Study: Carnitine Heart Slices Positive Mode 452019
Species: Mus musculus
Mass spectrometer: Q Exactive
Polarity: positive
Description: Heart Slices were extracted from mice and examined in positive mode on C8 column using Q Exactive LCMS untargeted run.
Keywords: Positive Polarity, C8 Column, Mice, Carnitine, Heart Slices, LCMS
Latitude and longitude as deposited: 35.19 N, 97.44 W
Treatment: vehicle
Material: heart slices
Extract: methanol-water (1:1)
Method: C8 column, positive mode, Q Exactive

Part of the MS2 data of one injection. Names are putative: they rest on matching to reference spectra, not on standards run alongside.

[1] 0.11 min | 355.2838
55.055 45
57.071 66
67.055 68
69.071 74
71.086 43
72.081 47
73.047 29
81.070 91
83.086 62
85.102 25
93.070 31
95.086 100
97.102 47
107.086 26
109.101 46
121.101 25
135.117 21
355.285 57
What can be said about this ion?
C21H39O4+; most likely C21H38O4 as [M+H]+. No structure assigned. Class: Fatty Acyls. (p = 0.92).
Annotated peaks: 55.055 = C4H7+ | 57.071 = C4H9+ | 67.055 = C5H7+ | 69.071 = C5H9+ | 71.086 = C5H11+ | 81.070 = C6H9+ | 83.086 = C6H11+ | 85.102 = C6H13+ | 93.070 = C7H9+ | 95.086 = C7H11+ | 97.102 = C7H13+ | 107.086 = C8H11+ | 109.101 = C8H13+ | 121.101 = C9H13+ | 135.117 = C10H15+ | 355.285 = C21H39O4+ precursor

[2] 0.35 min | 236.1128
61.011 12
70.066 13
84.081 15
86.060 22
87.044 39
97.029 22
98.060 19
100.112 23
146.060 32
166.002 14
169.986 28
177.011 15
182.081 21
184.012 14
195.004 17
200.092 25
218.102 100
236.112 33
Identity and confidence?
C9H18NO6+; most likely C9H17NO6 as [M+H]+. No structure assigned. (p = 0.96).
Annotated peaks: 70.066 = C4H8N+ | 84.081 = C5H10N+ | 86.060 = C4H8NO+ | 87.044 = C4H7O2+ | 97.029 = C5H5O2+ | 98.060 = C5H8NO+ | 100.112 = C6H14N+ | 146.060 = C9H8NO+ (H10O5 lost) | 182.081 = C9H12NO3+ (3 H2O lost) | 200.092 = C9H14NO4+ (2 H2O lost) | 218.102 = C9H16NO5+ (H2O lost) | 236.112 = C9H18NO6+ precursor

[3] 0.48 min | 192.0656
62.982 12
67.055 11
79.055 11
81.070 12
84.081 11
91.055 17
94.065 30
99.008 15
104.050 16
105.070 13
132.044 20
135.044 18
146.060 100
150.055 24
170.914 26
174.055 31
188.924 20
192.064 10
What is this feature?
Composition C10H10NO3+; not identified further. (p = 1.00).
Annotated peaks: 67.055 = C5H7+ | 79.055 = C6H7+ | 91.055 = C7H7+ | 94.065 = C6H8N+ (C4H2O3 lost) | 99.008 = C4H3O3+ (C6H7N lost) | 104.050 = C7H6N+ (C3H4O3 lost) | 105.070 = C8H9+ (C2HNO3 lost) | 132.044 = C8H6NO+ (C2H4O2 lost) | 135.044 = C8H7O2+ (C2H3NO lost) | 146.060 = C9H8NO+ (CH2O2 lost) | 150.055 = C8H8NO2+ (C2H2O lost) | 174.055 = C10H8NO2+ (H2O lost) | 192.064 = C10H10NO3+ precursor

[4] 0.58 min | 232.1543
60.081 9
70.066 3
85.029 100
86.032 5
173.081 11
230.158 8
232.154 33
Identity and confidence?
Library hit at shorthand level: CAR 4:0 | C11H21NO4 | [M+H]+. Branching and the place of the chain on the backbone are not determined.
Annotated peaks: 60.081 = C3H10N+ | 85.029 = C4H5O2+ | 173.081 = C8H13O4+ (C3H9N lost) | 232.154 = C11H22NO4+ precursor

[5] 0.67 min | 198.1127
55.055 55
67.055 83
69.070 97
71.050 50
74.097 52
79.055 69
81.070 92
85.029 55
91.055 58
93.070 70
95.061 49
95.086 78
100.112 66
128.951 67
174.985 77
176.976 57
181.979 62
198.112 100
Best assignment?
Composition C10H16NO3+; not identified further. (p = 0.95).
Annotated peaks: 55.055 = C4H7+ | 67.055 = C5H7+ | 69.070 = C5H9+ | 71.050 = C4H7O+ | 79.055 = C6H7+ | 81.070 = C6H9+ | 85.029 = C4H5O2+ | 91.055 = C7H7+ | 93.070 = C7H9+ | 95.086 = C7H11+ | 198.112 = C10H16NO3+ precursor

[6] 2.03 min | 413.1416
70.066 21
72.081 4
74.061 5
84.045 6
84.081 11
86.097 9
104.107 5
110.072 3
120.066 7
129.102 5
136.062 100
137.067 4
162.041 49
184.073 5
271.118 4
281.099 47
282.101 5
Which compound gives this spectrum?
[M+H]+ of C15H20N6O8. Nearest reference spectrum N6-Threonylcarbamoyladenosine, CC(O)C(NC(=O)Nc1ncnc2c1ncn2C1OC(CO)C(O)C1O)C(=O)O; the fit is partial, so an isomer is as likely.
Annotated peaks: 74.061 = C3H8NO+ | 120.066 = C4H10NO3+

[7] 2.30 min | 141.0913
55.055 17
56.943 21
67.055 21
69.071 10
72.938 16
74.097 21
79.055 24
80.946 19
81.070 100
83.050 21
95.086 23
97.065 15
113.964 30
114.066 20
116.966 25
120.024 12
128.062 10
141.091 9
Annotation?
Composition C8H13O2+; not identified further. (p = 0.91).
Annotated peaks: 55.055 = C4H7+ (C4H6O2 lost) | 67.055 = C5H7+ (C3H6O2 lost) | 69.071 = C5H9+ (C3H4O2 lost) | 79.055 = C6H7+ (C2H6O2 lost) | 81.070 = C6H9+ (C2H4O2 lost) | 83.050 = C5H7O+ (C3H6O lost) | 95.086 = C7H11+ (CH2O2 lost) | 97.065 = C6H9O+ (C2H4O lost) | 141.091 = C8H13O2+ precursor

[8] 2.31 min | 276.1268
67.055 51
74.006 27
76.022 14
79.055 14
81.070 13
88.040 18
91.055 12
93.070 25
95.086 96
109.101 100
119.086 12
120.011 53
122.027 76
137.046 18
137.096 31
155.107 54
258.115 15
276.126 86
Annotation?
Composition C12H22NO4S+; not identified further. Class: Carboxylic acids and derivatives. (p = 0.99).
Annotated peaks: 67.055 = C5H7+ | 74.006 = C2H4NS+ | 76.022 = C2H6NS+ | 79.055 = C6H7+ | 81.070 = C6H9+ | 88.040 = C3H6NO2+ | 91.055 = C7H7+ | 93.070 = C7H9+ | 95.086 = C7H11+ | 109.101 = C8H13+ | 119.086 = C9H11+ | 120.011 = C3H6NO2S+ | 122.027 = C3H8NO2S+ | 137.096 = C9H13O+ | 155.107 = C9H15O2+ | 258.115 = C12H20NO3S+ (H2O lost) | 276.126 = C12H22NO4S+ precursor

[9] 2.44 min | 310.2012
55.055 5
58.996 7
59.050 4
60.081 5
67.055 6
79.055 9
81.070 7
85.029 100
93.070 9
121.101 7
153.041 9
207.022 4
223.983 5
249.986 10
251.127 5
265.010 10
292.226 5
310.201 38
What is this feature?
[M+H]+ of CAR 10:3, C17H27NO4 (rule-based lipid annotation). The chain is known only by its carbons and double bonds.
Annotated peaks: 55.055 = C4H7+ | 59.050 = C3H7O+ | 60.081 = C3H10N+ | 67.055 = C5H7+ | 79.055 = C6H7+ | 81.070 = C6H9+ | 85.029 = C4H5O2+ | 93.070 = C7H9+ | 121.101 = C9H13+ | 310.201 = C17H28NO4+ precursor

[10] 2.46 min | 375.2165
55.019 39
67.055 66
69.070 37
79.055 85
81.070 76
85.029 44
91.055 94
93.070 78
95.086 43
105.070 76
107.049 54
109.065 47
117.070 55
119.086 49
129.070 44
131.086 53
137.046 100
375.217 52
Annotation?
Composition C22H31O5+; not identified further. (p = 0.99).
Annotated peaks: 55.019 = C3H3O+ | 67.055 = C5H7+ | 69.070 = C5H9+ | 79.055 = C6H7+ | 81.070 = C6H9+ | 85.029 = C4H5O2+ | 91.055 = C7H7+ | 93.070 = C7H9+ | 95.086 = C7H11+ | 105.070 = C8H9+ | 107.049 = C7H7O+ | 109.065 = C7H9O+ | 117.070 = C9H9+ | 119.086 = C9H11+ | 129.070 = C10H9+ | 131.086 = C10H11+ | 137.046 = C4H9O5+ | 375.217 = C22H31O5+ precursor

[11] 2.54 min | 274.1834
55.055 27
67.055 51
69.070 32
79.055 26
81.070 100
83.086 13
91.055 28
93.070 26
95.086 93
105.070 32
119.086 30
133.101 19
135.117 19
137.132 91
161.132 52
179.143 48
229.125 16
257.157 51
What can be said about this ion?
Ion formula probably C14H28NO2S+. (p = 0.71).
Annotated peaks: 55.055 = C4H7+ | 67.055 = C5H7+ | 69.070 = C5H9+ | 79.055 = C6H7+ | 81.070 = C6H9+ | 83.086 = C6H11+ | 91.055 = C7H7+ | 93.070 = C7H9+ | 95.086 = C7H11+ | 105.070 = C8H9+ | 119.086 = C9H11+ | 133.101 = C10H13+ | 135.117 = C10H15+ | 137.132 = C10H17+ | 161.132 = C12H17+ | 179.143 = C12H19O+ (C2H9NOS lost) | 229.125 = C12H21O2S+ (C2H7N lost) | 257.157 = C14H25O2S+ (NH3 lost)

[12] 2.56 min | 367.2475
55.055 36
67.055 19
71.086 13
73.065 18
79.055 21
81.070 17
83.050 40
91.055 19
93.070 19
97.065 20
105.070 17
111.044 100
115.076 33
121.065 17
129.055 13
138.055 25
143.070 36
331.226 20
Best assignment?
Composition C21H35O5+; not identified further. (p = 0.99).
Annotated peaks: 55.055 = C4H7+ | 67.055 = C5H7+ | 71.086 = C5H11+ | 73.065 = C4H9O+ | 79.055 = C6H7+ | 81.070 = C6H9+ | 83.050 = C5H7O+ | 91.055 = C7H7+ | 93.070 = C7H9+ | 97.065 = C6H9O+ | 105.070 = C8H9+ | 111.044 = C6H7O2+ | 115.076 = C6H11O2+ | 121.065 = C8H9O+ | 129.055 = C6H9O3+ | 143.070 = C7H11O3+ | 331.226 = C21H31O3+ (2 H2O lost)

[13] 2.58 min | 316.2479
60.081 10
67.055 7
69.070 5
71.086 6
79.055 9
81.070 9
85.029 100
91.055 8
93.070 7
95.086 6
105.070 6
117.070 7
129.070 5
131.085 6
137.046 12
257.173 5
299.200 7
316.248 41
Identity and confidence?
Composition C17H34NO4+; not identified further. (p = 1.00).
Annotated peaks: 60.081 = C3H10N+ | 67.055 = C5H7+ | 69.070 = C5H9+ | 71.086 = C5H11+ | 79.055 = C6H7+ | 81.070 = C6H9+ | 85.029 = C4H5O2+ | 91.055 = C7H7+ | 93.070 = C7H9+ | 95.086 = C7H11+ | 105.070 = C8H9+ | 117.070 = C9H9+ | 129.070 = C10H9+ | 131.085 = C10H11+ | 316.248 = C17H34NO4+ precursor

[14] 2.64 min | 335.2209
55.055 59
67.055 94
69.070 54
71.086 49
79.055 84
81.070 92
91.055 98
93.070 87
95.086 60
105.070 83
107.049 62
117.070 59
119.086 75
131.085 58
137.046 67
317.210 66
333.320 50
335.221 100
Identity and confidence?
Composition C20H31O4+; not identified further. (p = 1.00).
Annotated peaks: 55.055 = C4H7+ | 67.055 = C5H7+ | 69.070 = C5H9+ | 71.086 = C5H11+ | 79.055 = C6H7+ | 81.070 = C6H9+ | 91.055 = C7H7+ | 93.070 = C7H9+ | 95.086 = C7H11+ | 105.070 = C8H9+ | 107.049 = C7H7O+ | 117.070 = C9H9+ | 119.086 = C9H11+ | 131.085 = C10H11+ | 335.221 = C20H31O4+ precursor

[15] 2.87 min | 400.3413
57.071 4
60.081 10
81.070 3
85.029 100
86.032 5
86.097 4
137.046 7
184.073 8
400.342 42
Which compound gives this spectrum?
Composition C23H46NO4+; not identified further. (p = 1.00).
Annotated peaks: 60.081 = C3H10N+ | 85.029 = C4H5O2+ | 400.342 = C23H46NO4+ precursor

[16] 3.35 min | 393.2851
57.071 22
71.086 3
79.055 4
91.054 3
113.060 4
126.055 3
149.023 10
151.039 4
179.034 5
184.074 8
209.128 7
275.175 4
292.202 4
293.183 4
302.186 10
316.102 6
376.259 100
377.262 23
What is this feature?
Ion formula probably C21H37N4O3+. (p = 0.56).
Annotated peaks: 57.071 = C4H9+ | 149.023 = C8H5O3+ | 209.128 = C11H17N2O2+ | 275.175 = C16H23N2O2+ | 292.202 = C16H26N3O2+ | 376.259 = C21H34N3O3+ (NH3 lost)

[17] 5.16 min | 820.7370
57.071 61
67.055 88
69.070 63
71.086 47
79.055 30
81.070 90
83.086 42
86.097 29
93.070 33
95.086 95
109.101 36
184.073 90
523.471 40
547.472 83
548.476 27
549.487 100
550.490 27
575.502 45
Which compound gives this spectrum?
The ion is best explained as C51H98NO6+.
Annotated peaks: 57.071 = C4H9+ | 67.055 = C5H7+ | 69.070 = C5H9+ | 71.086 = C5H11+ | 79.055 = C6H7+ | 81.070 = C6H9+ | 83.086 = C6H11+ | 86.097 = C5H12N+ | 93.070 = C7H9+ | 95.086 = C7H11+ | 109.101 = C8H13+ | 184.073 = C9H12O4+• | 523.471 = C33H63O4+ | 547.472 = C35H63O4+ | 549.487 = C35H65O4+

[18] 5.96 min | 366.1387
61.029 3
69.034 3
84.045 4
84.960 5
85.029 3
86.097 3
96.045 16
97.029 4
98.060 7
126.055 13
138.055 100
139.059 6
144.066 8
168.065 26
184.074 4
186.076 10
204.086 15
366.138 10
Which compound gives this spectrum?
Glycan Lacto-N-biose, C14H25NO11, [M+H-H2O]+, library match (level 2). SMILES C(O)C1OC(O)C(NC(C)=O)C(OC2OC(CO)C(O)C(O)C2O)C1O The isomer Gal.beta.1-4GlcNAc (CC(=O)NC1C(O)OC(CO)C(OC2OC(CO)C(O)C(O)C2O)C1O) fits about as well.
Annotated peaks: 84.045 = C4H6NO+ | 85.029 = C4H5O2+ | 96.045 = C5H6NO+ | 97.029 = C5H5O2+ | 98.060 = C5H8NO+ | 126.055 = C6H8NO2+ | 138.055 = C7H8NO2+ | 144.066 = C6H10NO3+ | 168.065 = C8H10NO3+ | 186.076 = C8H12NO4+ | 204.086 = C8H14NO5+ | 366.138 = C14H24NO10+ precursor
